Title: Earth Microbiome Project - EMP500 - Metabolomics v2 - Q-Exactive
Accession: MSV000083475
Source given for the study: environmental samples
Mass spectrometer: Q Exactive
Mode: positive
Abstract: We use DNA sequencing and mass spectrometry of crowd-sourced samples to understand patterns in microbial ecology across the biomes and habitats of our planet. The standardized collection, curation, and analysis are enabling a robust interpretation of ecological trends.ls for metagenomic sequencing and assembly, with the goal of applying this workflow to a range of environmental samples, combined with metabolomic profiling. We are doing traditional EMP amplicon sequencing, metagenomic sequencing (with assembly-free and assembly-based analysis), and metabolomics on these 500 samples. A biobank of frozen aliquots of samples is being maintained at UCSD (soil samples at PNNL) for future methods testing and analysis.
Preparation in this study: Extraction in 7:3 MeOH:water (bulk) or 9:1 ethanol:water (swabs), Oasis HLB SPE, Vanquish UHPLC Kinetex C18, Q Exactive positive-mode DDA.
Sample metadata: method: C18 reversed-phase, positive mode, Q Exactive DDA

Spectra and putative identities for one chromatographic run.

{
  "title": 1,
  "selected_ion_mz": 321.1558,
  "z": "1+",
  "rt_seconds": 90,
  "msms": [[70.0655, 0.066, "C4H8N+"], [72.0811, 0.066, "C4H10N+"], [97.0761, 0.095, "C5H9N2+"], [98.0600, 0.111, "C5H8NO+"], [135.0440, 1.000, "C8H7O2+ (loss of C7H14N4O2)"], [258.1237, 0.438, "C14H16N3O2+ (loss of CH5NO2)"], [261.1240, 0.091, "C14H17N2O3+ (loss of CH4N2O)"], [262.1086, 0.099], [286.1187, 0.353, "C15H16N3O3+ (loss of H2O + NH3)"], [321.1559, 0.891, "C15H21N4O4+ precursor"]]
}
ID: The ion is C15H21N4O4+.

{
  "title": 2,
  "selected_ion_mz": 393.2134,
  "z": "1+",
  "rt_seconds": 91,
  "msms": [[72.0810, 0.126, "C4H10N+"], [86.0966, 0.135, "C5H12N+"], [120.0806, 0.102, "C8H10N+"], [128.0816, 0.315, "C5H10N3O+"], [129.1020, 0.100, "C6H13N2O+"], [199.1551, 0.446, "C9H19N4O+ (loss of C10H10O4)"], [225.1347, 0.691, "C10H17N4O2+ (loss of C9H12O3)"], [257.1609, 0.246, "C11H21N4O3+ (loss of C8H8O2)"], [375.2023, 0.208, "C19H27N4O4+ (loss of H2O)"], [393.2132, 1.000, "C19H29N4O5+ precursor"]]
}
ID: The ion is C19H29N4O5+.

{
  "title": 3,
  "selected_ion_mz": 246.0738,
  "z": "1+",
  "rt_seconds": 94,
  "msms": [[57.0703, 0.019], [60.0812, 0.098, "C3H10N+ (loss of C8H3NaO4)"], [69.0701, 0.011], [85.0285, 1.000, "C4H5O2+ (loss of C7H8NNaO2)"], [85.0648, 0.036], [86.0965, 0.194], [87.0997, 0.109], [144.1018, 0.022], [187.0964, 0.162], [246.0739, 0.043, "C11H13NNaO4+ precursor"]]
}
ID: Likely formula C11H13NO4 ([M+Na]+, ion C11H13NNaO4+). Likely class: Carboxylic acids and derivatives. This ion alone may not settle the call.

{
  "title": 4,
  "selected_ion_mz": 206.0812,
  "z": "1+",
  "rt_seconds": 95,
  "msms": [[60.0448, 0.278, "C2H6NO+ (loss of C9H6O2)"], [88.0393, 0.048, "C3H6NO2+ (loss of C8H6O)"], [91.0542, 0.573, "C7H7+ (loss of C4H5NO3)"], [105.0697, 0.034], [120.0802, 0.021], [132.0807, 0.381, "C9H10N+ (loss of C2H2O3)"], [146.0599, 0.042, "C9H8NO+ (loss of C2H4O2)"], [160.0756, 1.000, "C10H10NO+ (loss of CH2O2)"], [178.0858, 0.044, "C10H12NO2+ (loss of CO)"], [206.0809, 0.946, "C11H12NO3+ precursor"]]
}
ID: The ion is C11H12NO3+.
Possible structures for C11H13NO4 [M+H-H2O]+ (probability): phenylacetylserine, O=C(Cc1ccccc1)NC(CO)C(=O)O (20%); other (80%)

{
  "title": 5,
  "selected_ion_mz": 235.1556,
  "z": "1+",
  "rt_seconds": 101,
  "msms": [[72.0811, 0.059, "C4H10N+ (loss of C8H9N3O)"], [105.0335, 0.538, "C7H5O+ (loss of C5H14N4)"], [115.0866, 0.240, "C5H11N2O+ (loss of C7H8N2)"], [134.0599, 0.073, "C8H8NO+ (loss of C4H11N3)"], [175.1232, 0.602, "C11H15N2+ (loss of CH4N2O)"], [176.1070, 0.901, "C11H14NO+ (loss of CH5N3)"], [193.1351, 0.038], [217.1589, 0.043], [218.1288, 0.371, "C12H16N3O+ (loss of NH3)"], [235.1547, 1.000, "C12H19N4O+ precursor"]]
}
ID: The ion is C12H19N4O+.

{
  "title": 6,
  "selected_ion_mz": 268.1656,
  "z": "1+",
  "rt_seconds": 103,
  "msms": [[69.0703, 0.106, "C5H9+ (loss of C8H13N3O3)"], [70.0654, 0.126, "C4H8N+ (loss of C9H14N2O3)"], [110.0715, 0.057, "C5H8N3+ (loss of C8H14O3)"], [138.1026, 0.184, "C7H12N3+ (loss of C6H10O3)"], [154.0974, 0.051, "C7H12N3O+ (loss of C6H10O2)"], [182.0924, 0.573, "C8H12N3O2+ (loss of C5H10O)"], [200.1029, 0.250, "C8H14N3O3+ (loss of C5H8)"], [230.1500, 0.407, "C10H20N3O3+ (loss of C3H2)"], [250.1549, 0.138, "C13H20N3O2+ (loss of H2O)"], [268.1656, 1.000, "C13H22N3O3+ precursor"]]
}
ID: The ion is C13H22N3O3+.

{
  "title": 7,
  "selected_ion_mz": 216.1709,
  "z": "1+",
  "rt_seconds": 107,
  "msms": [[69.0702, 0.271, "C5H9+ (loss of C5H13N3O2)"], [70.0654, 0.617, "C4H8N+ (loss of C6H14N2O2)"], [71.0494, 0.174, "C4H7O+ (loss of C6H15N3O)"], [88.0757, 0.199, "C4H10NO+ (loss of C6H12N2O)"], [130.0974, 1.000, "C5H12N3O+ (loss of C5H10O)"], [148.1077, 0.117, "C5H14N3O2+ (loss of C5H8)"], [170.1176, 0.158, "C9H16NO2+ (loss of CH6N2)"], [198.1119, 0.117], [198.1600, 0.981, "C10H20N3O+ (loss of H2O)"], [216.1707, 0.880, "C10H22N3O2+ precursor"]]
}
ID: Likely formula C10H21N3O2 ([M+H]+, ion C10H22N3O2+).

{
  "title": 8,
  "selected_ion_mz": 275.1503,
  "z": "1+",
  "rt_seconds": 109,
  "msms": [[60.0812, 0.015], [70.0654, 1.000, "C4H8N+"], [86.0966, 0.013], [112.0869, 0.569, "C5H10N3+ (loss of C9H9NO2)"], [116.0707, 0.030], [147.0440, 0.037], [170.0601, 0.012], [216.0652, 0.014], [275.1504, 0.145, "C14H19N4O2+ precursor"]]
}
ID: Likely formula C14H18N4O2 ([M+H]+, ion C14H19N4O2+).

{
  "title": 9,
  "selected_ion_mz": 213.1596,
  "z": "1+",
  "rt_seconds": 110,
  "msms": [[70.0655, 0.540, "C4H8N+ (loss of C7H13NO2)"], [71.0688, 0.173], [72.0811, 0.278, "C4H10N+ (loss of C7H11NO2)"], [86.0965, 1.000, "C5H12N+ (loss of C6H9NO2)"], [107.0855, 0.085, "C8H11+ (loss of C3H10N2O2)"], [130.0974, 0.122], [131.1015, 0.114], [149.0961, 0.107, "C10H13O+ (loss of CH8N2O)"], [185.1648, 0.101, "C10H21N2O+ (loss of CO)"], [195.1018, 0.068]]
}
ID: The ion is C11H21N2O2+.

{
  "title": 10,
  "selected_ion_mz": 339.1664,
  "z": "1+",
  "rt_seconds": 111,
  "msms": [[72.0811, 0.067, "C4H10N+"], [97.0761, 0.047, "C5H9N2+"], [98.0601, 0.069, "C5H8NO+"], [135.0440, 0.564, "C8H7O2+"], [152.0819, 0.054, "C7H10N3O+ (loss of C8H13NO4)"], [258.1237, 0.248, "C14H16N3O2+ (loss of CH7NO3)"], [261.1232, 0.050, "C14H17N2O3+ (loss of CH6N2O2)"], [262.1074, 0.061, "C14H16NO4+ (loss of CH7N3O)"], [286.1186, 0.267, "C15H16N3O3+ (loss of 2 H2O + NH3)"], [321.1557, 1.000, "C15H21N4O4+ (loss of H2O)"]]
}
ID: Likely formula C15H22N4O5 ([M+H]+, ion C15H23N4O5+).

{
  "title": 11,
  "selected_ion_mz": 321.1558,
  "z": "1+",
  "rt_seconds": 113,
  "msms": [[72.0811, 0.047, "C4H10N+"], [97.0760, 0.078, "C5H9N2+"], [98.0600, 0.099, "C5H8NO+"], [135.0440, 1.000, "C8H7O2+ (loss of C7H14N4O2)"], [152.0817, 0.073, "C7H10N3O+ (loss of C8H11NO3)"], [258.1236, 0.350, "C14H16N3O2+ (loss of CH5NO2)"], [261.1233, 0.081, "C14H17N2O3+ (loss of CH4N2O)"], [262.1072, 0.094, "C14H16NO4+ (loss of CH5N3)"], [286.1185, 0.334, "C15H16N3O3+ (loss of H2O + NH3)"], [321.1558, 0.821, "C15H21N4O4+ precursor"]]
}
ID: The ion is C15H21N4O4+.

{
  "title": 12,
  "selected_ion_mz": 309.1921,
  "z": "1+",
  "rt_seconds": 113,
  "msms": [[84.0809, 0.159, "C5H10N+"], [114.1025, 0.215, "C5H12N3+ (loss of C10H13NO3)"], [115.0866, 0.152, "C5H11N2O+ (loss of C10H14N2O2)"], [157.1084, 0.931, "C6H13N4O+ (loss of C9H12O2)"], [161.0597, 1.000, "C10H9O2+ (loss of C5H16N4O)"], [245.0924, 0.097], [263.1028, 0.092], [274.1548, 0.195, "C15H20N3O2+ (loss of H2O + NH3)"], [291.1816, 0.429, "C15H23N4O2+ (loss of H2O)"], [309.1923, 0.664, "C15H25N4O3+ precursor"]]
}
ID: Likely formula C15H24N4O3 ([M+H]+, ion C15H25N4O3+).
Possible structures for C15H24N4O3 [M+H]+ (probability): COc1ccc(C(O)CC(=O)NCCCCNC(=N)N)cc1 (in silico) (9%); COc1cccc(C(O)CC(=O)NCCCCNC(=N)N)c1 (in silico) (5%); other (86%)

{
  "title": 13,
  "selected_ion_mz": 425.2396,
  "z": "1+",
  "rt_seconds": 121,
  "msms": [[72.0811, 0.194, "C4H10N+"], [82.0653, 0.120, "C5H8N+"], [98.0601, 0.281, "C5H8NO+"], [100.0757, 0.282, "C5H10NO+"], [114.1027, 0.176, "C5H12N3+"], [115.0867, 0.291, "C5H11N2O+"], [130.0862, 0.081, "C6H12NO2+"], [248.1282, 0.116, "C14H18NO3+ (loss of C6H15N3O3)"], [289.1870, 0.081, "C12H25N4O4+ (loss of C8H8O2)"], [425.2399, 1.000, "C20H33N4O6+ precursor"]]
}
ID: Likely formula C20H32N4O6 ([M+H]+, ion C20H33N4O6+).

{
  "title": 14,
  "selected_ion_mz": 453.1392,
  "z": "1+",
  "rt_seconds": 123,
  "msms": [[70.0655, 0.100], [229.0497, 1.000, "C13H9O4+"], [259.0601, 0.100, "C14H11O5+ (loss of C7H14O6)"], [303.0868, 0.279, "C16H15O6+ (loss of C5H10O5)"], [307.0595, 0.105, "C18H11O5+ (loss of C3H14O6)"], [313.0707, 0.331], [325.0705, 0.103, "C18H13O6+ (loss of C3H12O5)"], [333.0969, 0.510, "C17H17O7+ (loss of C4H8O4)"], [357.0970, 0.519, "C19H17O7+ (loss of C2H8O4)"], [399.1087, 0.117, "C21H19O8+ (loss of 3 H2O)"]]
}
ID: Likely formula C21H24O11 ([M+H]+, ion C21H25O11+).

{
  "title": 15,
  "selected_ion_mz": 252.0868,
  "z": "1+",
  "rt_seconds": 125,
  "msms": [[70.0290, 0.012, "C3H4NO+ (loss of C9H10O4)"], [74.0239, 0.173, "C2H4NO2+ (loss of C10H10O3)"], [88.0394, 0.597, "C3H6NO2+ (loss of C9H8O3)"], [91.0543, 1.000, "C7H7+ benzyl/tropylium"], [116.0342, 0.261, "C4H6NO3+ (loss of C8H8O2)"], [134.0447, 0.948, "C4H8NO4+ from *NC(CC(=O)O)C(=O)O"], [136.0755, 0.020, "C8H10NO+ from *NC(=O)Cc1ccccc1"], [206.0802, 0.025, "C11H12NO3+ (loss of CH2O2)"], [234.0760, 0.050, "C12H12NO4+ (loss of H2O)"], [252.0865, 0.023, "C12H14NO5+ precursor"]]
}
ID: Putatively Phenylacetylaspartic acid (C12H13NO5, [M+H]+): O=C(O)CC(NC(=O)Cc1ccccc1)C(=O)O. Belongs to Carboxylic acids and derivatives.

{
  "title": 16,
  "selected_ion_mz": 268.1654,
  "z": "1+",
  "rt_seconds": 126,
  "msms": [[69.0702, 0.178, "C5H9+ (loss of C8H13N3O3)"], [70.0655, 0.159, "C4H8N+ (loss of C9H14N2O3)"], [86.0965, 0.031], [138.1023, 0.175, "C7H12N3+ (loss of C6H10O3)"], [154.0976, 0.045, "C7H12N3O+ (loss of C6H10O2)"], [182.0923, 0.874, "C8H12N3O2+ (loss of C5H10O)"], [200.1029, 1.000, "C8H14N3O3+ (loss of C5H8)"], [250.1096, 0.035], [250.1532, 0.035], [268.1658, 0.984, "C13H22N3O3+ precursor"]]
}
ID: The ion is C13H22N3O3+.

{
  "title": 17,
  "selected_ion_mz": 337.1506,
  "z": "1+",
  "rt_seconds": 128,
  "msms": [[70.0655, 1.000, "C4H8N+"], [72.0811, 0.072, "C4H10N+"], [112.0870, 0.415, "C5H10N3+"], [114.1026, 0.382, "C5H12N3+"], [135.0441, 0.417, "C8H7O2+"], [205.1337, 0.053, "C12H17N2O+ (loss of C3H4N2O4)"], [206.1175, 0.047, "C12H16NO2+ (loss of C3H5N3O3)"], [265.1661, 0.166, "C13H21N4O2+ (loss of C2O3)"], [319.1399, 0.133, "C15H19N4O4+ (loss of H2O)"], [337.1523, 0.108, "C15H21N4O5+ precursor"]]
}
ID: Ion formula probably C15H21N4O5+.

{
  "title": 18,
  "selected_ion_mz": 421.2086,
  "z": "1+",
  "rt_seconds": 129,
  "msms": [[70.0655, 1.000, "C4H8N+"], [72.0811, 0.127, "C4H10N+"], [96.0445, 0.218, "C5H6NO+"], [98.0599, 0.145, "C5H8NO+"], [114.0546, 0.120, "C5H8NO2+"], [114.1027, 0.202, "C5H12N3+"], [210.1238, 0.270, "C10H16N3O2+"], [253.1293, 0.138, "C11H17N4O3+ (loss of C9H12O3)"], [403.1985, 0.134, "C20H27N4O5+ (loss of H2O)"], [421.2078, 0.621, "C20H29N4O6+ precursor"]]
}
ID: The ion is C20H29N4O6+.

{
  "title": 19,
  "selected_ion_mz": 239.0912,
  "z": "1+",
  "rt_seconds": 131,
  "msms": [[133.0649, 0.032], [151.0754, 0.107, "C9H11O2+ (loss of C3H4O3)"], [161.0599, 0.093, "C10H9O2+ (loss of C2H6O3)"], [175.0754, 0.156, "C11H11O2+ (loss of CH2O2 + H2O)"], [179.0702, 1.000, "C10H11O3+ (loss of C2H4O2)"], [193.0855, 0.044, "C11H13O3+ (loss of CH2O2)"], [203.0704, 0.033], [221.0809, 0.056, "C12H13O4+ (loss of H2O)"], [221.1165, 0.042], [239.0907, 0.160, "C12H15O5+ precursor"]]
}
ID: Likely formula C12H14O5 ([M+H]+, ion C12H15O5+).

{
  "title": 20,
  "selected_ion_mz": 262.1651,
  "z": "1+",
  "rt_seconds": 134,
  "msms": [[88.0393, 0.113, "C3H6NO2+ (loss of C9H18O3)"], [166.1225, 0.114, "C10H16NO+ (loss of C2H8O4)"], [182.1539, 0.143, "C11H20NO+ (loss of CH4O4)"], [184.1331, 1.000, "C10H18NO2+ (loss of C2H6O3)"], [191.1067, 0.041, "C12H15O2+ (loss of H9NO3)"], [202.1437, 0.074, "C10H20NO3+ (loss of C2H4O2)"], [208.1331, 0.049, "C12H18NO2+ (loss of 3 H2O)"], [226.1437, 0.182, "C12H20NO3+ (loss of 2 H2O)"], [244.1544, 0.068, "C12H22NO4+ (loss of H2O)"], [262.1651, 0.341, "C12H24NO5+ precursor"]]
}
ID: The ion is C12H24NO5+.
